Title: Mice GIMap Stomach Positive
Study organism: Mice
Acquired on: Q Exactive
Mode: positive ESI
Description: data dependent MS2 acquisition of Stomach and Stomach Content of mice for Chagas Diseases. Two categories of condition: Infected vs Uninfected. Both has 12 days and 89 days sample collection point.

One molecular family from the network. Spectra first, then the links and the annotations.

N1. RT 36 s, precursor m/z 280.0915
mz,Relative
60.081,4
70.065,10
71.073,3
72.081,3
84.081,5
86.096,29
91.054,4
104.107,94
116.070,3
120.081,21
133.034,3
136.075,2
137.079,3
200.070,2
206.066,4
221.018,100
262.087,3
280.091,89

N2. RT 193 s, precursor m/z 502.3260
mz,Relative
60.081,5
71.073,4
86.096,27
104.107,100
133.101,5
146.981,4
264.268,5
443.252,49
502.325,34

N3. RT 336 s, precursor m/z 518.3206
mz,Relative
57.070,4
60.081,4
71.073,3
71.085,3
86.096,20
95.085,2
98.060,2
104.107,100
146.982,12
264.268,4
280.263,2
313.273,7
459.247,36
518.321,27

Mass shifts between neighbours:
N2 to N3: +15.995, +O
N1 to N2: +222.235, +C16H30

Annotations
N3: [M+Na]+ of LPC 16:0, C24H50NO7P; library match, given at the level the spectrum supports. Belongs to lysophosphatidylcholine.
N2: N3 -O, so C24H50NO6P as [M+Na]+; structure inferred from the neighbour only. Suggests one oxygen fewer (a deoxy form).
N1: C8H20NO6P, [M+Na]+: Glycero-3-phosphocholine or an isomer (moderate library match). C[N+](C)(C)CCOP(=O)([O-])OCC(O)CO. (Lipids and lipid-like molecules > Glycerophospholipids)
